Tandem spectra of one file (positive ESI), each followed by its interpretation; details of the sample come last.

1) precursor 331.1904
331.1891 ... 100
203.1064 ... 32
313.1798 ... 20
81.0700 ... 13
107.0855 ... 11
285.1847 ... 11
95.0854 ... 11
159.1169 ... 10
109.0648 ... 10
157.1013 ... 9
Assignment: The ion is C20H27O4+. tR 486 s.
Peak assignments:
  81.0700 C6H9+
  95.0854 C7H11+
  107.0855 C8H11+
  109.0648 C7H9O+
  157.1013 C12H13+
  159.1169 C12H15+
  203.1064 C13H15O2+
  285.1847 C19H25O2+ (CH2O2 lost)
  313.1798 C20H25O3+ (H2O lost)
  331.1891 precursor

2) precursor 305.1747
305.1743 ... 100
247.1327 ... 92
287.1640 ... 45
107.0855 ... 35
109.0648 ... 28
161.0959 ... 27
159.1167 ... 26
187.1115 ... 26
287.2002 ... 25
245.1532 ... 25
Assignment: The ion is C18H25O4+. tR 486 s.
Peak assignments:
  107.0855 C8H11+
  109.0648 C7H9O+
  159.1167 C12H15+
  161.0959 C11H13O+
  187.1115 C13H15O+
  245.1532 C16H21O2+ (C2H4O2 lost)
  247.1327 C15H19O3+ (C3H6O lost)
  287.1640 C18H23O3+ (H2O lost)
  305.1743 precursor

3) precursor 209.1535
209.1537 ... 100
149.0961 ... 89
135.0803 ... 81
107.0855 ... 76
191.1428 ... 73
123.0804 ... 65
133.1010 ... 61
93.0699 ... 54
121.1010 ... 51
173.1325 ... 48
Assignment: The ion is C13H21O2+. tR 488 s.
Peak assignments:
  93.0699 C7H9+
  107.0855 C8H11+
  135.0803 C9H11O+ (C4H10O lost)
  149.0961 C10H13O+ (C3H8O lost)
  173.1325 C13H17+ (2 H2O lost)
  191.1428 C13H19O+ (H2O lost)
  209.1537 precursor

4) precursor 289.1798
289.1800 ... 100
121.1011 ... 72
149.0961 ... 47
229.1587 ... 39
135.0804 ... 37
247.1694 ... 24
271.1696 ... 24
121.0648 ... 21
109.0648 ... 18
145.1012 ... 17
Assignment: The ion is C18H25O3+. tR 490 s.
Peak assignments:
  109.0648 C7H9O+
  121.0648 C8H9O+
  135.0804 C9H11O+
  145.1012 C11H13+
  149.0961 C10H13O+
  229.1587 C16H21O+ (C2H4O2 lost)
  247.1694 C16H23O2+ (C2H2O lost)
  271.1696 C18H23O2+ (H2O lost)
  289.1800 precursor

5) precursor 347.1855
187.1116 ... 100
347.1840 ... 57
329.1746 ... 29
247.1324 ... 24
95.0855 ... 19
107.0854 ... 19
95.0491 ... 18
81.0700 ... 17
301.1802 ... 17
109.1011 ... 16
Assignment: The ion is C20H27O5+. tR 491 s.
Peak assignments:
  81.0700 C6H9+
  95.0491 C6H7O+
  95.0855 C7H11+
  107.0854 C8H11+
  109.1011 C8H13+
  187.1116 C13H15O+
  247.1324 C15H19O3+
  301.1802 C19H25O3+ (CH2O2 lost)
  329.1746 C20H25O4+ (H2O lost)
  347.1840 precursor

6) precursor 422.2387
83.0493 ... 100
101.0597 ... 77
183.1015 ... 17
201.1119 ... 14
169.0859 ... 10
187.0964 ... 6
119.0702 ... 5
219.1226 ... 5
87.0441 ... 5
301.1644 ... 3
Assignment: Likely formula C19H32O9 ([M+NH4]+, ion C19H36NO9+). tR 493 s.
Peak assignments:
  83.0493 C5H7O+
  87.0441 C4H7O2+
  101.0597 C5H9O2+
  119.0702 C5H11O3+
  169.0859 C9H13O3+
  183.1015 C10H15O3+
  187.0964 C9H15O4+
  201.1119 C10H17O4+
  219.1226 C10H19O5+

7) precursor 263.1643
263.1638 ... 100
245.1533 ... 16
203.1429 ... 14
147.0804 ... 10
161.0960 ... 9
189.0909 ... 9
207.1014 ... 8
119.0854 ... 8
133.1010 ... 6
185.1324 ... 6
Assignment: The ion is C16H23O3+. tR 493 s.
Peak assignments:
  119.0854 C9H11+
  147.0804 C10H11O+
  161.0960 C11H13O+
  185.1324 C14H17+ (C2H6O3 lost)
  189.0909 C12H13O2+ (C4H10O lost)
  203.1429 C14H19O+ (C2H4O2 lost)
  207.1014 C12H15O3+ (C4H8 lost)
  245.1533 C16H21O2+ (H2O lost)
  263.1638 precursor

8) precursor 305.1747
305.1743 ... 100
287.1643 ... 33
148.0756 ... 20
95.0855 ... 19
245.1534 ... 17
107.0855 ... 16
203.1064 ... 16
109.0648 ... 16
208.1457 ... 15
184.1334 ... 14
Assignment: The ion is C18H25O4+. tR 495 s.
Peak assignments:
  95.0855 C7H11+
  107.0855 C8H11+
  109.0648 C7H9O+
  203.1064 C13H15O2+
  208.1457 C13H20O2+•
  245.1534 C16H21O2+ (C2H4O2 lost)
  287.1643 C18H23O3+ (H2O lost)
  305.1743 precursor

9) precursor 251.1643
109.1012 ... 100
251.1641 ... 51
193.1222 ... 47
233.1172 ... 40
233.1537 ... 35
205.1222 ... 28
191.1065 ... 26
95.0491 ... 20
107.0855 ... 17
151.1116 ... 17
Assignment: The ion is C15H23O3+. tR 495 s.
Peak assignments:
  95.0491 C6H7O+
  107.0855 C8H11+
  109.1012 C8H13+
  151.1116 C10H15O+
  191.1065 C12H15O2+ (C3H8O lost)
  193.1222 C12H17O2+ (C3H6O lost)
  205.1222 C13H17O2+ (C2H6O lost)
  233.1537 C15H21O2+ (H2O lost)
  251.1641 precursor

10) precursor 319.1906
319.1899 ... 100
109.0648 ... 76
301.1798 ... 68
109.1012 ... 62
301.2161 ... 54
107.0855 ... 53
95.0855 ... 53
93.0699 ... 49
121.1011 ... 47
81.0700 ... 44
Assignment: The ion is C19H27O4+. tR 496 s.
Peak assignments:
  81.0700 C6H9+
  93.0699 C7H9+
  95.0855 C7H11+
  107.0855 C8H11+
  109.0648 C7H9O+
  109.1012 C8H13+
  301.1798 C19H25O3+ (H2O lost)
  319.1899 precursor

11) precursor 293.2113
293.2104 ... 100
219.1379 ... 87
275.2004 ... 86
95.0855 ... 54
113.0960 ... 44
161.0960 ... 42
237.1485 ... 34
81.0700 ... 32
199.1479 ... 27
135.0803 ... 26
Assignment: Likely formula C18H28O3 ([M+H]+, ion C18H29O3+). tR 496 s.
Candidates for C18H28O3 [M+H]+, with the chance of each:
  CC(=O)CCC1C(C)=CC(=O)C2C(C)(C)CC(O)CC12C, p=0.42
  8-[3-oxo-2-[(E)-pent-2-enyl]cyclopenten-1-yl]octanoic acid, CCC=CCC1=C(CCCCCCCC(=O)O)CCC1=O, p=0.03
  something else, p=0.55
Peak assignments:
  81.0700 C6H9+
  95.0855 C7H11+
  113.0960 C7H13O+
  135.0803 C9H11O+
  161.0960 C11H13O+
  199.1479 C15H19+ (C3H10O3 lost)
  219.1379 C14H19O2+ (C4H10O lost)
  237.1485 C14H21O3+ (C4H8 lost)
  275.2004 C18H27O2+ (H2O lost)
  293.2104 precursor

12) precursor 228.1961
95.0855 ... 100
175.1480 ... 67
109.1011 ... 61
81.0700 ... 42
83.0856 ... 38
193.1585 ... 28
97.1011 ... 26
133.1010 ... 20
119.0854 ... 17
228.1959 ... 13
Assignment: The ion is C13H26NO2+. Likely class: Fatty Acyls. tR 497 s.
Peak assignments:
  81.0700 C6H9+
  83.0856 C6H11+
  95.0855 C7H11+
  97.1011 C7H13+
  109.1011 C8H13+
  119.0854 C9H11+
  175.1480 C13H19+ (2 H2O + NH3 lost)
  193.1585 C13H21O+ (H2O + NH3 lost)
  228.1959 precursor

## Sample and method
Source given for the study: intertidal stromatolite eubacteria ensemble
Mass spectrometer: Q Exactive
Run details: material: pool water (dissolved organic matter); method: C18 reverse phase, positive ESI, Q Exactive; site: S7; setting: stromatolite barrage pool
Data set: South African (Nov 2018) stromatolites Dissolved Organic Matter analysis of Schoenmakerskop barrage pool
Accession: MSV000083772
